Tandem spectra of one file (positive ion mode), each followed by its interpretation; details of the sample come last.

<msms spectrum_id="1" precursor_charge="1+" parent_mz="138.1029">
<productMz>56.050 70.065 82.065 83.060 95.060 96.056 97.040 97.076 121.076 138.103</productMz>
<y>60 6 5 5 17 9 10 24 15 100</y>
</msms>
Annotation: The ion is C7H12N3+. It comes off at 9.9 min.
Assigned peaks: 138.103 = C7H12N3+ (precursor); 121.076 = C7H9N2+; 97.076 = C5H9N2+; 96.056 = C4H6N3+; 95.060 = C5H7N2+; 83.060 = C4H7N2+; 82.065 = C5H8N+; 70.065 = C4H8N+; 56.050 = C3H6N+

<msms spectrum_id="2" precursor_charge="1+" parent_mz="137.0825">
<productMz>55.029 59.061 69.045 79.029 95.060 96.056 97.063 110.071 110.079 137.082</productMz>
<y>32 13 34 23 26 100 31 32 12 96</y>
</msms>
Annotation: The ion is C6H9N4+. It comes off at 9.9 min.
Assigned peaks: 137.082 = C6H9N4+ (precursor); 110.071 = C5H8N3+; 96.056 = C4H6N3+; 95.060 = C5H7N2+; 79.029 = C4H3N2+; 69.045 = C3H5N2+; 59.061 = C2H7N2+; 55.029 = C2H3N2+

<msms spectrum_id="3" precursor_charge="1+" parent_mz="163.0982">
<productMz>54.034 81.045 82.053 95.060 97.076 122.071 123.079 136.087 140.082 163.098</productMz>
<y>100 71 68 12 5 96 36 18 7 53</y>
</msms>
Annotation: The ion is C8H11N4+. It comes off at 9.9 min.
Assigned peaks: 163.098 = C8H11N4+ (precursor); 136.087 = C7H10N3+; 123.079 = C6H9N3+•; 122.071 = C6H8N3+; 97.076 = C5H9N2+; 95.060 = C5H7N2+; 81.045 = C4H5N2+; 54.034 = C3H4N+

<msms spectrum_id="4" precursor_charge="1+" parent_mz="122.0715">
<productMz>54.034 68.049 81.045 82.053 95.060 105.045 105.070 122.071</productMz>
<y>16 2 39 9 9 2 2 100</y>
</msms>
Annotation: The ion is C6H8N3+. It comes off at 10.0 min.
Assigned peaks: 122.071 = C6H8N3+ (precursor); 105.045 = C6H5N2+; 95.060 = C5H7N2+; 81.045 = C4H5N2+; 68.049 = C4H6N+; 54.034 = C3H4N+

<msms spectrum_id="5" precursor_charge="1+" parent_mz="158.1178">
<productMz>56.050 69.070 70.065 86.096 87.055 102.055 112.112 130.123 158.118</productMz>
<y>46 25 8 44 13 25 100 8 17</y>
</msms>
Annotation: Likely formula C8H15NO2 ([M+H]+, ion C8H16NO2+). Class: Carboxylic acids and derivatives. It comes off at 10.0 min.
Structure candidates for C8H15NO2 [M+H]+, most likely first: 2-(ethenylamino)-4-methylpentanoic acid, C=CNC(CC(C)C)C(=O)O 13%; 2-methyl-4-(2-methylpropyl)-1,3-oxazolidin-5-one, CC(C)CC1NC(C)OC1=O 4%; other 83%
Assigned peaks: 158.118 = C8H16NO2+ (precursor); 130.123 = C7H16NO+; 112.112 = C7H14N+; 102.055 = C4H8NO2+; 86.096 = C5H12N+; 70.065 = C4H8N+; 69.070 = C5H9+; 56.050 = C3H6N+

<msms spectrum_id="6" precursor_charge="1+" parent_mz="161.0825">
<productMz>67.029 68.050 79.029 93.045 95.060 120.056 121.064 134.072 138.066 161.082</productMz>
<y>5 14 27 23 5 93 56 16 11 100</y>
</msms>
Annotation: The ion is C8H9N4+. It comes off at 10.0 min.
Assigned peaks: 161.082 = C8H9N4+ (precursor); 134.072 = C7H8N3+; 121.064 = C6H7N3+•; 120.056 = C6H6N3+; 95.060 = C5H7N2+; 93.045 = C5H5N2+; 79.029 = C4H3N2+; 68.050 = C4H6N+; 67.029 = C3H3N2+

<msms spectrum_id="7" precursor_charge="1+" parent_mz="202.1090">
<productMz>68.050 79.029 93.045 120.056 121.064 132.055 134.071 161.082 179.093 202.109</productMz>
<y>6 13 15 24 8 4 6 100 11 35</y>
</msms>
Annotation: The ion is C10H12N5+. It comes off at 10.0 min.
Assigned peaks: 202.109 = C10H12N5+ (precursor); 161.082 = C8H9N4+; 134.071 = C7H8N3+; 120.056 = C6H6N3+; 93.045 = C5H5N2+; 79.029 = C4H3N2+; 68.050 = C4H6N+

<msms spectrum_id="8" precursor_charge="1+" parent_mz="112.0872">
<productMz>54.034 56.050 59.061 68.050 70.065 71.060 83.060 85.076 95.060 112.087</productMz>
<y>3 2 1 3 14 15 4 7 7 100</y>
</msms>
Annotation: The ion is C5H10N3+. It comes off at 10.0 min.
Assigned peaks: 112.087 = C5H10N3+ (precursor); 95.060 = C5H7N2+; 85.076 = C4H9N2+; 83.060 = C4H7N2+; 71.060 = C3H7N2+; 70.065 = C4H8N+; 68.050 = C4H6N+; 59.061 = C2H7N2+; 56.050 = C3H6N+; 54.034 = C3H4N+

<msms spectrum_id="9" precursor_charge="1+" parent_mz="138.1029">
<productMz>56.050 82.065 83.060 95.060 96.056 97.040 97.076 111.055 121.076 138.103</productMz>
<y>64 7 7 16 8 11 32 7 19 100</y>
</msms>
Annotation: The ion is C7H12N3+. It comes off at 10.0 min.
Assigned peaks: 138.103 = C7H12N3+ (precursor); 121.076 = C7H9N2+; 97.076 = C5H9N2+; 96.056 = C4H6N3+; 95.060 = C5H7N2+; 83.060 = C4H7N2+; 82.065 = C5H8N+; 56.050 = C3H6N+

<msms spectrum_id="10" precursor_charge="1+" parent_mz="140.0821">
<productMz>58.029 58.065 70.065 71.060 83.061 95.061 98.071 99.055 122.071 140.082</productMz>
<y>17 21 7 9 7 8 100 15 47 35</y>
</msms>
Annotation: Likely formula C6H9N3O ([M+H]+, ion C6H10N3O+). Class: Organonitrogen compounds. It comes off at 9.9 min.
Assigned peaks: 140.082 = C6H10N3O+ (precursor); 122.071 = C6H8N3+; 99.055 = C4H7N2O+; 98.071 = C4H8N3+; 95.061 = C5H7N2+; 83.061 = C4H7N2+; 71.060 = C3H7N2+; 70.065 = C4H8N+; 58.065 = C3H8N+; 58.029 = C2H4NO+

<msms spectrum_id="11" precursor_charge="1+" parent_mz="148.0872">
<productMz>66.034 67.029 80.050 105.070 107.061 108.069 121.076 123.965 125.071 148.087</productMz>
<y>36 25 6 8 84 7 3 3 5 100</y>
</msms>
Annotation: The ion is C8H10N3+. It comes off at 10.0 min.
Assigned peaks: 148.087 = C8H10N3+ (precursor); 107.061 = C6H7N2+; 80.050 = C5H6N+; 67.029 = C3H3N2+; 66.034 = C4H4N+

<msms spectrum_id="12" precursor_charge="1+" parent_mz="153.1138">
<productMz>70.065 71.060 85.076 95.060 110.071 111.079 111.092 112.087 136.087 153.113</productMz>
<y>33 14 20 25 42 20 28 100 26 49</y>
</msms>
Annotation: The ion is C7H13N4+. It comes off at 10.0 min.
Assigned peaks: 153.113 = C7H13N4+ (precursor); 136.087 = C7H10N3+; 112.087 = C5H10N3+; 111.092 = C6H11N2+; 110.071 = C5H8N3+; 95.060 = C5H7N2+; 85.076 = C4H9N2+; 71.060 = C3H7N2+; 70.065 = C4H8N+

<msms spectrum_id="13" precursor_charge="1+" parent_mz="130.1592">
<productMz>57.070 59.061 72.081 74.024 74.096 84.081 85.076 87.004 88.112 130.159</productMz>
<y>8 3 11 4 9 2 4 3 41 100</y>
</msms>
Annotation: The ion is C8H20N+. Class: Organonitrogen compounds. It comes off at 10.0 min.
Assigned peaks: 130.159 = C8H20N+ (precursor); 88.112 = C5H14N+; 74.096 = C4H12N+; 72.081 = C4H10N+; 57.070 = C4H9+

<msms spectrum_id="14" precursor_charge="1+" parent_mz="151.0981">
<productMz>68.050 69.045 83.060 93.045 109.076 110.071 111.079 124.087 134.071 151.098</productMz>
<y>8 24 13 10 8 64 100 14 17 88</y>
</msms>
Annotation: The ion is C7H11N4+. It comes off at 10.0 min.
Assigned peaks: 151.098 = C7H11N4+ (precursor); 134.071 = C7H8N3+; 124.087 = C6H10N3+; 110.071 = C5H8N3+; 109.076 = C6H9N2+; 93.045 = C5H5N2+; 83.060 = C4H7N2+; 69.045 = C3H5N2+; 68.050 = C4H6N+

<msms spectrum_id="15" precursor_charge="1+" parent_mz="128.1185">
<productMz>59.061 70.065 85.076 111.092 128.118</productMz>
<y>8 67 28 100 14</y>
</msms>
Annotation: The ion is C6H14N3+. It comes off at 10.0 min.
Structure candidates for C6H13N3 [M+H]+, most likely first: 2-(2-methyl-4,5-dihydroimidazol-1-yl)ethanamine, CC1=NCCN1CCN 10%; other 90%
Assigned peaks: 128.118 = C6H14N3+ (precursor); 111.092 = C6H11N2+; 85.076 = C4H9N2+; 70.065 = C4H8N+; 59.061 = C2H7N2+

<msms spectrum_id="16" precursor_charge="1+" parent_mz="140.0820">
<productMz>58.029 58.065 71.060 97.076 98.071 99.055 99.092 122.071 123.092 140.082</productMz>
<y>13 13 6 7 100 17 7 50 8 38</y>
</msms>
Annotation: Likely formula C6H9N3O ([M+H]+, ion C6H10N3O+). It comes off at 10.0 min.
Assigned peaks: 140.082 = C6H10N3O+ (precursor); 122.071 = C6H8N3+; 99.055 = C4H7N2O+; 98.071 = C4H8N3+; 97.076 = C5H9N2+; 71.060 = C3H7N2+; 58.065 = C3H8N+; 58.029 = C2H4NO+

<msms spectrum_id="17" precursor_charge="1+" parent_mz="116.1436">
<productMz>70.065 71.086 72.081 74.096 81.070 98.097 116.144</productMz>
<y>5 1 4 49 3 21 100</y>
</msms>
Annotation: Likely formula C7H17N ([M+H]+, ion C7H18N+). Class: Organonitrogen compounds. It comes off at 10.0 min.
Structure candidates for C7H17N [M+H]+, most likely first: N,N-diethylpropan-2-amine, CCN(CC)C(C)C 10%; CCCN(CC)CC 6%; other 84%
Assigned peaks: 116.144 = C7H18N+ (precursor); 74.096 = C4H12N+; 72.081 = C4H10N+

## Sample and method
Species: Mus musculus
Mass spectrometer: Q Exactive
Study: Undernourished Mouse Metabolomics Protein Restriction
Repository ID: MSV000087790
